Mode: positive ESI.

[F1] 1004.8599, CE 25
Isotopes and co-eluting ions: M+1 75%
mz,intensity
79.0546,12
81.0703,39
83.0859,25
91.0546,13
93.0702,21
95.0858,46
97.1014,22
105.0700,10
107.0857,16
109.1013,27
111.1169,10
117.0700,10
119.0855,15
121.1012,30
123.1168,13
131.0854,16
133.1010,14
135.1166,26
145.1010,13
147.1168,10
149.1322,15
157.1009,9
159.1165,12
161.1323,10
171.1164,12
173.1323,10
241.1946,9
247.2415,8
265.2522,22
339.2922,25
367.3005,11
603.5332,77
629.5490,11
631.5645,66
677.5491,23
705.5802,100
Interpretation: The ion is C65H114NO6+. Class: Glycerolipids. (p = 0.97). It comes off at 17.5 min.
Peak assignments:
79.0546 C6H7+
81.0703 C6H9+
83.0859 C6H11+
91.0546 C7H7+
93.0702 C7H9+
95.0858 C7H11+
97.1014 C7H13+
105.0700 C8H9+
107.0857 C8H11+
109.1013 C8H13+
111.1169 C8H15+
117.0700 C9H9+
119.0855 C9H11+
121.1012 C9H13+
123.1168 C9H15+
131.0854 C10H11+
133.1010 C10H13+
135.1166 C10H15+
145.1010 C11H13+
147.1168 C11H15+
149.1322 C11H17+
157.1009 C12H13+
159.1165 C12H15+
161.1323 C12H17+
171.1164 C13H15+
173.1323 C13H17+
241.1946 C18H25+
247.2415 C18H31+
265.2522 C18H33O+
339.2922 C24H37N+•
367.3005 C26H39O+
603.5332 C39H71O4+
629.5490 C41H73O4+
631.5645 C41H75O4+
677.5491 C45H73O4+
705.5802 C47H77O4+

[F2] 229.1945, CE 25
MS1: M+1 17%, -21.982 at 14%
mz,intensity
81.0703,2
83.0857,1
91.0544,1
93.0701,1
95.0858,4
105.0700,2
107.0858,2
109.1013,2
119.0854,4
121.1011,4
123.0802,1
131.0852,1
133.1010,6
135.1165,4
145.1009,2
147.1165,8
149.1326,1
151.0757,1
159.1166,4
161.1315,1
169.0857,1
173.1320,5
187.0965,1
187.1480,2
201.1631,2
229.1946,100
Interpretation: The ion is C17H25+. (p = 0.99). It comes off at 17.5 min.
Peak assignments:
81.0703 C6H9+
83.0857 C6H11+
91.0544 C7H7+
93.0701 C7H9+
95.0858 C7H11+
105.0700 C8H9+
107.0858 C8H11+
109.1013 C8H13+
119.0854 C9H11+
121.1011 C9H13+
131.0852 C10H11+ (loss of C7H14)
133.1010 C10H13+ (loss of C7H12)
135.1165 C10H15+ (loss of C7H10)
145.1009 C11H13+ (loss of C6H12)
147.1165 C11H15+ (loss of C6H10)
149.1326 C11H17+ (loss of C6H8)
159.1166 C12H15+ (loss of C5H10)
173.1320 C13H17+ (loss of C4H8)
187.1480 C14H19+ (loss of C3H6)
201.1631 C15H21+ (loss of C2H4)
229.1946 C17H25+ (precursor)

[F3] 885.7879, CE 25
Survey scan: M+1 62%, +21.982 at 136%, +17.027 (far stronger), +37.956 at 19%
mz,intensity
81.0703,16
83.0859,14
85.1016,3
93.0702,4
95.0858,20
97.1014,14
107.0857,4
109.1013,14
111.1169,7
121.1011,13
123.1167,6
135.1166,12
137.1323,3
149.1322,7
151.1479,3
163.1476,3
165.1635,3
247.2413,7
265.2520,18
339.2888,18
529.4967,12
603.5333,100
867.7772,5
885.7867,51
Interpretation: Ion C57H105O6+, likely [M+H]+ of C57H104O6; structure open. Class: Glycerolipids. (p = 0.95). It comes off at 17.6 min.
Peak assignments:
81.0703 C6H9+
83.0859 C6H11+
93.0702 C7H9+
95.0858 C7H11+
97.1014 C7H13+
109.1013 C8H13+
111.1169 C8H15+
121.1011 C9H13+
123.1167 C9H15+
135.1166 C10H15+
149.1322 C11H17+
247.2413 C18H31+
265.2520 C18H33O+
339.2888 C21H39O3+
529.4967 C36H65O2+
603.5333 C39H71O4+
885.7867 C57H105O6+ (precursor)

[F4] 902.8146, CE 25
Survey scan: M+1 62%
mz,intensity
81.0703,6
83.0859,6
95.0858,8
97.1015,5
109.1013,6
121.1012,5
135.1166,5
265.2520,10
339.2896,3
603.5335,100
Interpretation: triacylglycerol; TG 54:3; C57H104O6; [M+NH4]+. It comes off at 17.6 min.
Peak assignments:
81.0703 C6H9+
83.0859 C6H11+
95.0858 C7H11+
97.1015 C7H13+
109.1013 C8H13+
121.1012 C9H13+
135.1166 C10H15+
265.2520 C18H33O+
603.5335 C39H71O4+

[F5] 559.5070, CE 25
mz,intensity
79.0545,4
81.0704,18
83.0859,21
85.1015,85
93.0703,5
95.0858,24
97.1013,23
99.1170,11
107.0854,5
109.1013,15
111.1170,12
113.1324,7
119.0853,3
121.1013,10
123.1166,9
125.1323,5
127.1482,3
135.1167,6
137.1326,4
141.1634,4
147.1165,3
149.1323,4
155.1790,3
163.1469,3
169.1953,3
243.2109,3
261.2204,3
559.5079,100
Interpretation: The ion is C37H67O3+. This ion alone may not settle the call. (p = 0.94). It comes off at 17.6 min.
Peak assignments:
79.0545 C6H7+
81.0704 C6H9+
83.0859 C6H11+
85.1015 C6H13+
93.0703 C7H9+
95.0858 C7H11+
97.1013 C7H13+
99.1170 C7H15+
107.0854 C8H11+
109.1013 C8H13+
111.1170 C8H15+
113.1324 C8H17+
121.1013 C9H13+
123.1166 C9H15+
125.1323 C9H17+
135.1167 C10H15+
137.1326 C10H17+
141.1634 C10H21+
149.1323 C11H17+
559.5079 C37H67O3+ (precursor)

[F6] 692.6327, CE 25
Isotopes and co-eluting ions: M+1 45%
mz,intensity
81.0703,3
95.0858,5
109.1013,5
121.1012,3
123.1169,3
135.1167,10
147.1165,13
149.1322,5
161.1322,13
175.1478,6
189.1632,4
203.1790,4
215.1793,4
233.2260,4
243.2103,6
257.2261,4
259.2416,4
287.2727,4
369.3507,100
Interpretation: Fragments are those of a cholesteryl ester. Mass fits CE 20:3, C47H78O2, as [M+NH4]+. The chain is known only by its carbons and double bonds. It comes off at 17.5 min.
Peak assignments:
95.0858 C7H11+
109.1013 C8H13+
135.1167 C10H15+
147.1165 C11H15+
149.1322 C11H17+
161.1322 C12H17+
175.1478 C13H19+
203.1790 C15H23+
215.1793 C16H23+
233.2260 C17H29+
243.2103 C18H27+
259.2416 C19H31+
369.3507 C27H45+

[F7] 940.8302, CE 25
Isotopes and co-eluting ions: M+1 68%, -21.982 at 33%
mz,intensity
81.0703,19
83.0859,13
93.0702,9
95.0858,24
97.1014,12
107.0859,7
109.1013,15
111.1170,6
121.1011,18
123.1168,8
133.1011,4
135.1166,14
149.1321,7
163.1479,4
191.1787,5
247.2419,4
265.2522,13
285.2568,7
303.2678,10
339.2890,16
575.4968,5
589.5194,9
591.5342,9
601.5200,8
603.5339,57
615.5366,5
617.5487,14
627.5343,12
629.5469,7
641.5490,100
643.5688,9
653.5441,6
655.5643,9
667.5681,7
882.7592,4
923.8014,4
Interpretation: Level 3: TG 57:5 | C60H106O6 | [M+NH4]+. It comes off at 17.5 min.
Peak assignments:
81.0703 C6H9+
83.0859 C6H11+
93.0702 C7H9+
95.0858 C7H11+
97.1014 C7H13+
107.0859 C8H11+
109.1013 C8H13+
111.1170 C8H15+
121.1011 C9H13+
123.1168 C9H15+
133.1011 C10H13+
135.1166 C10H15+
149.1321 C11H17+
163.1479 C12H19+
191.1787 C14H23+
247.2419 C18H31+
265.2522 C18H33O+
303.2678 C21H35O+
339.2890 C21H39O3+
589.5194 C38H69O4+
591.5342 C38H71O4+
601.5200 C39H69O4+
603.5339 C39H71O4+
615.5366 C40H71O4+
627.5343 C41H71O4+
641.5490 C42H73O4+
667.5681 C44H75O4+

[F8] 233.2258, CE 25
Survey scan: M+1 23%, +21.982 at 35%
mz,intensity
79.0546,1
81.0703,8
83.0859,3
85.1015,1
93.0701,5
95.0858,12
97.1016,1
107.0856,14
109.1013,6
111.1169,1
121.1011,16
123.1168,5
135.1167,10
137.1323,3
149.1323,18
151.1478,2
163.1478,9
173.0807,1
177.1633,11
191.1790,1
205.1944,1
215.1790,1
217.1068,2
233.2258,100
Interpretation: The ion is C17H29+. (p = 1.00). It comes off at 17.5 min.
Peak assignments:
79.0546 C6H7+
81.0703 C6H9+
83.0859 C6H11+
85.1015 C6H13+
93.0701 C7H9+
95.0858 C7H11+
97.1016 C7H13+
107.0856 C8H11+
109.1013 C8H13+
121.1011 C9H13+
123.1168 C9H15+
135.1167 C10H15+ (loss of C7H14)
137.1323 C10H17+ (loss of C7H12)
149.1323 C11H17+ (loss of C6H12)
151.1478 C11H19+ (loss of C6H10)
163.1478 C12H19+ (loss of C5H10)
177.1633 C13H21+ (loss of C4H8)
191.1790 C14H23+ (loss of C3H6)
233.2258 C17H29+ (precursor)

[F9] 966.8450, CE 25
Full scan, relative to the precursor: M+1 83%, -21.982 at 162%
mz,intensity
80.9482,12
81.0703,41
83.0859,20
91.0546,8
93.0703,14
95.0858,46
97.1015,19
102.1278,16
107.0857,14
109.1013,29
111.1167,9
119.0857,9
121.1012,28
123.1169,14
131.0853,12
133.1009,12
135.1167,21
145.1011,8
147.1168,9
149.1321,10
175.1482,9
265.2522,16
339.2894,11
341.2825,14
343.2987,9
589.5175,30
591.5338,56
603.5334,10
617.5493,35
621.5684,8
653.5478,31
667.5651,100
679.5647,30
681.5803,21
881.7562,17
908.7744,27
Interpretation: Ion C62H112NO6+, likely [M+NH4]+ of C62H108O6; structure open. Class: Glycerolipids. (p = 0.98). It comes off at 17.5 min.
Peak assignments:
81.0703 C6H9+
83.0859 C6H11+
91.0546 C7H7+
93.0703 C7H9+
95.0858 C7H11+
97.1015 C7H13+
107.0857 C8H11+
109.1013 C8H13+
111.1167 C8H15+
119.0857 C9H11+
121.1012 C9H13+
123.1169 C9H15+
131.0853 C10H11+
133.1009 C10H13+
135.1167 C10H15+
145.1011 C11H13+
147.1168 C11H15+
149.1321 C11H17+
175.1482 C13H19+
265.2522 C18H33O+
339.2894 C21H39O3+
591.5338 C38H71O4+
603.5334 C39H71O4+
617.5493 C40H73O4+
667.5651 C44H75O4+
679.5647 C45H75O4+
681.5803 C45H77O4+

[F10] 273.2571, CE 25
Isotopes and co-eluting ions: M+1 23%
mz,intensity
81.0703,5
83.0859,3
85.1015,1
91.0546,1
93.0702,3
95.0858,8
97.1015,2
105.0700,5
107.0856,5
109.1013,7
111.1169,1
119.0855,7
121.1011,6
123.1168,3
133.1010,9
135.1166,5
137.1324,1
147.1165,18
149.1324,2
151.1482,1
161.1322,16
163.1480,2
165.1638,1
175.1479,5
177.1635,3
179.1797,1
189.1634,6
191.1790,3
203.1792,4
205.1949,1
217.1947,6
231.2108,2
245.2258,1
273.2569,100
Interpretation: The ion is C20H33+. (p = 1.00). It comes off at 17.5 min.
Peak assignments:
81.0703 C6H9+
83.0859 C6H11+
85.1015 C6H13+
91.0546 C7H7+
93.0702 C7H9+
95.0858 C7H11+
97.1015 C7H13+
105.0700 C8H9+
107.0856 C8H11+
109.1013 C8H13+
111.1169 C8H15+
119.0855 C9H11+
121.1011 C9H13+
123.1168 C9H15+
133.1010 C10H13+
135.1166 C10H15+
137.1324 C10H17+
147.1165 C11H15+
149.1324 C11H17+
151.1482 C11H19+
161.1322 C12H17+
163.1480 C12H19+
165.1638 C12H21+
175.1479 C13H19+ (loss of C7H14)
177.1635 C13H21+ (loss of C7H12)
179.1797 C13H23+ (loss of C7H10)
189.1634 C14H21+ (loss of C6H12)
191.1790 C14H23+ (loss of C6H10)
203.1792 C15H23+ (loss of C5H10)
217.1947 C16H25+ (loss of C4H8)
231.2108 C17H27+ (loss of C3H6)
273.2569 C20H33+ (precursor)

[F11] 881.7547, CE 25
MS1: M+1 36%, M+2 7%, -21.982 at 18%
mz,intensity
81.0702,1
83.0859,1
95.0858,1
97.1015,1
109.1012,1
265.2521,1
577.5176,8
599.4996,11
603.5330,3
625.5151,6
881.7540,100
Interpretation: Ion C55H102NaO6+, likely [M+Na]+ of C55H102O6; structure open. Class: Glycerolipids. (p = 0.98). It comes off at 17.5 min.
Peak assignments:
81.0702 C6H9+
83.0859 C6H11+
95.0858 C7H11+
97.1015 C7H13+
109.1012 C8H13+
265.2521 C18H33O+
577.5176 C35H70NaO4+
599.4996 C37H68NaO4+
603.5330 C37H72NaO4+
881.7540 C55H102NaO6+ (precursor)

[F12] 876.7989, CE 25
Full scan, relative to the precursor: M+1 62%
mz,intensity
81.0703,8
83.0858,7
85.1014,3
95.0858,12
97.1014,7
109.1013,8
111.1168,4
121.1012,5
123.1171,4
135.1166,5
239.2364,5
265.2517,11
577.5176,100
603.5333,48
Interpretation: Level 3: TG 52:2 | C55H102O6 | [M+NH4]+. It comes off at 17.6 min.
Peak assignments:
81.0703 C6H9+
83.0858 C6H11+
95.0858 C7H11+
97.1014 C7H13+
109.1013 C8H13+
121.1012 C9H13+
135.1166 C10H15+
239.2364 C16H31O+
603.5333 C39H71O4+

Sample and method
Organism or sample type: Homo sapiens
Mass spectrometer: ABI Sciex 6600 TripleTOF
Strain: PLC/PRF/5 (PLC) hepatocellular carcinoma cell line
Genotype: wild type
Material: Cultured cells
Run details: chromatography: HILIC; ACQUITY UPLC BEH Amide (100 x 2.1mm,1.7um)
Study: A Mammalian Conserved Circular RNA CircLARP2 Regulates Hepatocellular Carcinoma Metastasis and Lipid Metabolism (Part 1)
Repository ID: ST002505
